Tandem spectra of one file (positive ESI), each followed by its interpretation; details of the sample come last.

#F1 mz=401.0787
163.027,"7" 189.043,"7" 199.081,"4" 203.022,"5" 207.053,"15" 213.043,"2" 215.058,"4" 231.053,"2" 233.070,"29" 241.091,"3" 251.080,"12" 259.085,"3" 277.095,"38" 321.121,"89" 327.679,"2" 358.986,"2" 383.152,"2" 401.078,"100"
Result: No annotation. It comes off at 40 s.

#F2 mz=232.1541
84.960,"4" 85.028,"100"[C4H5O2+] 86.096,"5"[C5H12N+] 87.100,"3" 88.075,"4" 94.065,"4" 95.060,"5" 98.068,"3" 101.059,"3" 130.086,"7"[C6H12NO2+] 144.102,"7"[C7H14NO2+] 173.081,"13"[C8H13O4+] 186.149,"5"[C10H20NO2+] 188.118,"5" 193.946,"4" 200.092,"3" 204.041,"4" 232.154,"34"[C11H22NO4+ (precursor)]
Result: Level 3: CAR 4:0 | C11H21NO4 | [M+H]+. The spectrum gives chain length, not branching or attachment site. It comes off at 41 s.

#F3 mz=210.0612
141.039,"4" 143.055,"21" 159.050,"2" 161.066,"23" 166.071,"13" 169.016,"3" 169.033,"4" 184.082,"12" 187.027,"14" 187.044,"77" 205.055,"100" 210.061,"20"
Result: Not annotated. It comes off at 41 s.

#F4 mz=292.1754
86.060,"2" 109.101,"2" 136.111,"2" 162.128,"2" 196.133,"2" 208.133,"15"[C12H18NO2+] 223.092,"2" 238.143,"6"[C13H20NO3+] 241.102,"3" 256.154,"12"[C13H22NO4+] 259.112,"2" 269.099,"6" 274.143,"18" 274.164,"100"[C13H24NO5+]
Result: Likely formula C13H25NO6 ([M+H]+, ion C13H26NO6+). Estimated probability 0.91. It comes off at 42 s.

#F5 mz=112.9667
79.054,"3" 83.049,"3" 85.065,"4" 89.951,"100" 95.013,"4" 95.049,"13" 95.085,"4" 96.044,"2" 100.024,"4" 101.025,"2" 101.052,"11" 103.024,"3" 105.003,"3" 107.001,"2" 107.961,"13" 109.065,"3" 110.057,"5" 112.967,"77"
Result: No annotation. It comes off at 45 s.

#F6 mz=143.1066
79.054,"8"[C6H7+] 81.070,"10"[C6H9+] 83.049,"24"[C5H7O+] 83.086,"19"[C6H11+] 85.065,"80"[C5H9O+] 97.065,"12"[C6H9O+] 97.101,"40"[C7H13+] 101.059,"3" 102.022,"7" 105.070,"3" 107.085,"100"[C8H11+] 111.044,"7" 115.075,"4"[C6H11O2+] 119.019,"6" 120.032,"3" 125.060,"3" 125.096,"72"[C8H13O+] 143.106,"33"[C8H15O2+ (precursor)]
Result: Likely formula C8H14O2 ([M+H]+, ion C8H15O2+). Estimated probability 0.79. It comes off at 46 s.

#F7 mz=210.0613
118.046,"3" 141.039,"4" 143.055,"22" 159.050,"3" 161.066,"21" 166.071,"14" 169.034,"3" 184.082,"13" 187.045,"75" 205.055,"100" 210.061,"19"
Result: No annotation. It comes off at 47 s.

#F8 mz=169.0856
81.070,"44"[C6H9+] 95.049,"9"[C6H7O+] 95.085,"36"[C7H11+] 97.065,"20"[C6H9O+] 99.044,"36"[C5H7O2+] 99.080,"35"[C6H11O+] 105.070,"10"[C8H9+] 109.065,"92"[C7H9O+] 111.044,"29"[C6H7O2+] 111.080,"9"[C7H11O+] 123.080,"81"[C8H11O+] 127.075,"19"[C7H11O2+] 128.019,"11" 141.054,"18"[C7H9O3+] 141.091,"100"[C8H13O2+] 151.075,"48"[C9H11O2+] 161.048,"16" 169.085,"55"[C9H13O3+ (precursor)]
Result: Ion formula C9H13O3+; adduct and structure open. Estimated probability 1.00. It comes off at 49 s.
Candidates for C9H12O3 [M+H]+, with the chance of each: 3-methyl-2-(3-oxobutyl)-2H-furan-5-one, CC(=O)CCC1OC(=O)C=C1C 18%; Epoxyoxophorone, CC1(C)CC(=O)C2OC2(C)C1=O 4%; 2-(3-oxobutyl)cyclopentane-1,3-dione, CC(=O)CCC1C(=O)CCC1=O 3%; CC(=O)CCC1=C(C)COC1=O (in silico) 3%; other 72%

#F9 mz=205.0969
99.044,"2" 118.065,"13"[C8H8N+] 132.080,"7"[C9H10N+] 144.080,"15"[C10H10N+] 146.060,"90"[C9H8NO+] 149.023,"3" 159.091,"11"[C10H11N2+] 161.048,"2" 170.060,"6"[C11H8NO+] 187.027,"11" 187.045,"2" 188.070,"100"[C11H10NO2+]
Result: Neutral formula C11H12N2O2 ([M+H]+); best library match Tryptophan, SMILES NC(Cc1c[nH]c2ccccc12)C(=O)O. Ambiguous: O=C(O)CNCc1c[nH]c2ccccc12 fits too. It comes off at 53 s.

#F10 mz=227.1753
79.054,"2"[C6H7+] 84.960,"2" 96.081,"22"[C6H10N+] 97.064,"1"[C6H9O+] 113.107,"4"[C6H13N2+] 114.091,"15"[C6H12NO+] 115.075,"1"[C6H11O2+] 199.064,"1" 209.164,"19"[C12H21N2O+] 210.149,"1" 217.074,"1" 227.175,"100"[C12H23N2O2+ (precursor)]
Result: Ion formula C12H23N2O2+; adduct and structure open. Estimated probability 0.99. It comes off at 53 s.

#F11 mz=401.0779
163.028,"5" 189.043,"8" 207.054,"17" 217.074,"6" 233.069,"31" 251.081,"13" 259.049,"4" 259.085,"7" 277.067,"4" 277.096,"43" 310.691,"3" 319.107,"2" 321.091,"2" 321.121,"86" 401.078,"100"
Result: Not annotated. It comes off at 53 s.

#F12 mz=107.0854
79.054,"62"[C6H7+] 91.054,"100"[C7H7+] 92.062,"4" 95.049,"6" 105.070,"41" 107.085,"92"[C8H11+ (precursor)]
Result: Ion formula C8H11+; adduct and structure open. Estimated probability 1.00. It comes off at 54 s.

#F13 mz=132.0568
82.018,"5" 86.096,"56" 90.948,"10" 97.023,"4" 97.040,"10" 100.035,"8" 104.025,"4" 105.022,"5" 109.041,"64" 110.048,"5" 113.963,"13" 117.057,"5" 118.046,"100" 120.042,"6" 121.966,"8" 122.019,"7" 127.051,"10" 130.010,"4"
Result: No confident match or formula. It comes off at 55 s.

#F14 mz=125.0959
79.054,"14"[C6H7+] 81.070,"14"[C6H9+] 83.049,"43"[C5H7O+] 83.086,"4"[C6H11+] 91.054,"7"[C7H7+] 95.085,"2" 97.065,"13"[C6H9O+] 97.101,"3"[C7H13+] 102.022,"5" 105.070,"6" 107.085,"63"[C8H11+] 109.065,"4"[C7H9O+] 120.032,"2" 125.096,"100"[C8H13O+ (precursor)]
Result: Ion formula C8H13O+; adduct and structure open. Likely class: Organooxygen compounds. Estimated probability 1.00. It comes off at 56 s.

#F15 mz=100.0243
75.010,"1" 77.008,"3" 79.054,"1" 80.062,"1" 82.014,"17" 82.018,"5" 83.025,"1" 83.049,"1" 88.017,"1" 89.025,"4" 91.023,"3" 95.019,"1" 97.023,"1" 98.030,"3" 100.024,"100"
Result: Unassigned. It comes off at 56 s.

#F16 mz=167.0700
79.054,"14"[C6H7+] 81.070,"16"[C6H9+] 84.960,"25" 91.054,"16"[C7H7+] 93.070,"24"[C7H9+] 97.028,"14"[C5H5O2+] 97.065,"17"[C6H9O+] 107.085,"35" 109.065,"41"[C7H9O+] 111.044,"13"[C6H7O2+] 121.065,"38"[C8H9O+] 123.080,"16"[C8H11O+] 125.060,"39"[C7H9O2+] 125.096,"20" 139.075,"19"[C8H11O2+] 149.060,"100"[C9H9O2+] 149.096,"25" 167.070,"63"[C9H11O3+ (precursor)]
Result: Likely formula C9H10O3 ([M+H]+, ion C9H11O3+). Estimated probability 0.81. It comes off at 58 s.

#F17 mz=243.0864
84.960,"18" 123.044,"22"[C7H7O2+] 137.060,"25"[C8H9O2+] 140.047,"100"[C7H8O3+•] 155.070,"96"[C8H11O3+] 165.054,"25"[C9H9O3+] 179.070,"15"[C10H11O3+] 180.041,"21"[C9H8O4+•] 181.049,"92"[C9H9O4+] 185.049,"16" 193.049,"33"[C10H9O4+] 195.065,"17"[C10H11O4+] 203.059,"20" 207.065,"33"[C11H11O4+] 215.059,"47" 225.077,"14" 233.069,"20" 243.087,"19"[C11H15O6+ (precursor)]
Result: Likely formula C11H14O6 ([M+H]+, ion C11H15O6+). Estimated probability 0.98. It comes off at 60 s.
Candidates for C11H14O6 [M+H]+, with the chance of each: 2,3-dihydroxy-1-(4-hydroxy-3,5-dimethoxyphenyl)propan-1-one, COc1cc(C(=O)C(O)CO)cc(OC)c1O 48%; methyl 2-hydroxy-2-(4-hydroxy-3,5-dimethoxyphenyl)acetate, COC(=O)C(O)c1cc(OC)c(O)c(OC)c1 4%; other 48%

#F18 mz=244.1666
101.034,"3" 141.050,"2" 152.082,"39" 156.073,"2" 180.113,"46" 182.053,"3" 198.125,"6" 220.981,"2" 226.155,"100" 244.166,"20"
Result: Unknown. It comes off at 62 s.

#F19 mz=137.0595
79.054,"23"[C6H7+] 81.034,"5"[C5H5O+] 81.070,"65"[C6H9+] 91.054,"35"[C7H7+] 93.070,"11"[C7H9+] 95.049,"10"[C6H7O+] 95.085,"6" 109.065,"100"[C7H9O+] 109.101,"6" 116.012,"4" 119.049,"20"[C8H7O+] 119.086,"2" 122.036,"3" 125.017,"6" 127.038,"3" 127.075,"4" 132.019,"4" 137.060,"53"[C8H9O2+ (precursor)]
Result: Ion formula C8H9O2+; adduct and structure open. Estimated probability 1.00. It comes off at 69 s.

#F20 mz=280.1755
81.070,"3" 84.959,"5" 86.060,"100"[C4H8NO+] 87.044,"43"[C4H7O2+] 89.059,"15"[C4H9O2+] 112.076,"7"[C6H10NO+] 115.131,"3" 130.086,"4" 175.096,"5"[C8H15O4+] 256.999,"13" 262.143,"3" 280.175,"41"[C12H26NO6+ (precursor)]
Result: Likely formula C12H25NO6 ([M+H]+, ion C12H26NO6+). Estimated probability 0.95. It comes off at 70 s.
Candidates for C12H25NO6 [M+H]+, with the chance of each: NCCCC(=O)OCCOCCOCCOCCO 36%; CC(=O)NCCOCCOCCOCCOCCO (in silico) 8%; 4-[2-[2-[2-(2-hydroxyethoxy)ethoxy]ethoxy]ethoxy]butanamide, NC(=O)CCCOCCOCCOCCOCCO 5%; other 51%

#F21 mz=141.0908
79.054,"8"[C6H7+] 81.070,"71"[C6H9+] 85.028,"45"[C4H5O2+] 95.049,"9"[C6H7O+] 95.085,"67"[C7H11+] 96.972,"6" 97.065,"100"[C6H9O+] 99.080,"8"[C6H11O+] 99.935,"6" 100.024,"13" 112.967,"26" 113.096,"4" 117.945,"14" 118.034,"5" 123.080,"41"[C8H11O+] 130.977,"7" 135.956,"12" 141.091,"31"[C8H13O2+ (precursor)]
Result: Ion formula C8H13O2+; adduct and structure open. Estimated probability 1.00. It comes off at 72 s.

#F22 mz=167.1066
79.054,"20"[C6H7+] 81.070,"30"[C6H9+] 84.960,"25" 91.054,"16"[C7H7+] 93.070,"27"[C7H9+] 97.065,"12"[C6H9O+] 97.101,"20"[C7H13+] 107.085,"89"[C8H11+] 109.065,"100"[C7H9O+] 121.065,"19"[C8H9O+] 121.101,"38"[C9H13+] 123.080,"20"[C8H11O+] 125.059,"11"[C7H9O2+] 125.096,"48"[C8H13O+] 131.085,"24"[C10H11+] 149.060,"22" 149.096,"72"[C10H13O+] 167.106,"100"[C10H15O2+ (precursor)]
Result: Ion formula C10H15O2+; adduct and structure open. Estimated probability 1.00. It comes off at 72 s.

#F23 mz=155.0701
79.054,"7"[C6H7+] 81.070,"37"[C6H9+] 83.049,"15"[C5H7O+] 85.065,"8"[C5H9O+] 93.070,"9"[C7H9+] 95.049,"14"[C6H7O+] 95.085,"20" 97.065,"35"[C6H9O+] 99.044,"39"[C5H7O2+] 109.065,"28"[C7H9O+] 109.101,"11" 111.044,"100"[C6H7O2+] 111.080,"11"[C7H11O+] 127.075,"13"[C7H11O2+] 129.054,"19"[C6H9O3+] 137.060,"15"[C8H9O2+] 137.096,"10" 155.070,"92"[C8H11O3+ (precursor)]
Result: Ion formula C8H11O3+; adduct and structure open. Estimated probability 1.00. It comes off at 74 s.

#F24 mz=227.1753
83.085,"4"[C6H11+] 100.112,"100"[C6H14N+] 209.164,"28"[C12H21N2O+] 227.175,"36"[C12H23N2O2+ (precursor)]
Result: Ion formula C12H23N2O2+; adduct and structure open. Estimated probability 1.00. It comes off at 76 s.

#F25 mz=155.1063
81.070,"34"[C6H9+] 83.049,"15"[C5H7O+] 85.065,"13"[C5H9O+] 93.070,"19"[C7H9+] 95.049,"27"[C6H7O+] 95.085,"37"[C7H11+] 97.065,"66"[C6H9O+] 99.044,"100"[C5H7O2+] 109.065,"37"[C7H9O+] 109.101,"19"[C8H13+] 111.044,"89"[C6H7O2+] 111.080,"15"[C7H11O+] 113.963,"9" 127.075,"10"[C7H11O2+] 129.054,"14" 137.059,"15" 137.096,"18"[C9H13O+] 155.106,"86"[C9H15O2+ (precursor)]
Result: Ion formula C9H15O2+; adduct and structure open. Estimated probability 1.00. It comes off at 78 s.

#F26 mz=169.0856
81.070,"17"[C6H9+] 95.085,"27"[C7H11+] 97.065,"27"[C6H9O+] 99.008,"12"[C4H3O3+] 105.070,"11"[C8H9+] 109.028,"27"[C6H5O2+] 109.065,"32"[C7H9O+] 111.044,"32"[C6H7O2+] 113.059,"13"[C6H9O2+] 123.080,"76"[C8H11O+] 125.059,"44"[C7H9O2+] 126.031,"19"[C6H6O3+•] 129.040,"11" 141.054,"89"[C7H9O3+] 141.091,"9"[C8H13O2+] 143.070,"11"[C7H11O3+] 151.075,"38"[C9H11O2+] 169.086,"100"[C9H13O3+ (precursor)]
Result: Ion formula C9H13O3+; adduct and structure open. Estimated probability 1.00. It comes off at 80 s.

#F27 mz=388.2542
87.044,"5"[C4H7O2+] 89.060,"100"[C4H9O2+] 107.071,"2" 133.086,"57"[C6H13O3+] 177.112,"15"[C8H17O4+] 327.203,"3" 371.227,"28"[C16H35O9+] 374.453,"3"
Result: [M+NH4]+ of C16H34O9: Octaethylene glycol, OCCOCCOCCOCCOCCOCCOCCOCCO. Estimated probability 0.91. It comes off at 86 s.
Candidates for C16H34O9 [M+NH4]+, with the chance of each: Octaethylene glycol, OCCOCCOCCOCCOCCOCCOCCOCCO 91%; other 9%

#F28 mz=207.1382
95.049,"8"[C6H7O+] 105.070,"12"[C8H9+] 107.085,"13"[C8H11+] 109.065,"18"[C7H9O+] 119.085,"15"[C9H11+] 121.101,"8"[C9H13+] 123.044,"9"[C7H7O2+] 123.080,"15"[C8H11O+] 133.101,"8"[C10H13+] 147.080,"12"[C10H11O+] 147.116,"8"[C11H15+] 149.096,"81"[C10H13O+] 161.096,"24"[C11H13O+] 165.127,"10"[C11H17O+] 179.107,"13"[C11H15O2+] 189.090,"8" 189.127,"14"[C13H17O+] 207.137,"100"[C13H19O2+ (precursor)]
Result: Likely formula C13H18O2 ([M+H]+, ion C13H19O2+). Estimated probability 0.78. It comes off at 86 s.
Candidates for C13H18O2 [M+H]+, with the chance of each: 4-Oxo-b-ionone, CC(=O)C=CC1=C(C)C(=O)CCC1(C)C 7%; CC1=CCC2(O1)C(C)=CC(=O)CC2(C)C 6%; 3,5,5-trimethyl-4-[(E)-3-oxobut-1-enyl]cyclohex-3-en-1-one, CC(=O)C=CC1=C(C)CC(=O)CC1(C)C 5%; other 82%

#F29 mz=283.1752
87.044,"2"[C4H7O2+] 89.060,"100"[C4H9O2+] 133.086,"35"[C6H13O3+] 177.112,"6"[C8H17O4+] 283.176,"6"[C12H27O7+ (precursor)]
Result: Neutral formula C12H26O7 ([M+H]+); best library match Hexaethylene glycol, SMILES OCCOCCOCCOCCOCCOCCO. Regioisomers cannot be ruled out by MS2. It comes off at 89 s.

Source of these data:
Source given for the study: Homo sapiens
Mass spectrometer: Q Exactive
Preparation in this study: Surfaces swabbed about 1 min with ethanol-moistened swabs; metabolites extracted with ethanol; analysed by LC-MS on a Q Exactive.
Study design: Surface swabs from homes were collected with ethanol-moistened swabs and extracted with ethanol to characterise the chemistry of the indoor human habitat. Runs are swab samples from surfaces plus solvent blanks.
Material: surface swab
Setting: house
Extract: ethanol
Study: Homechem LCMS data
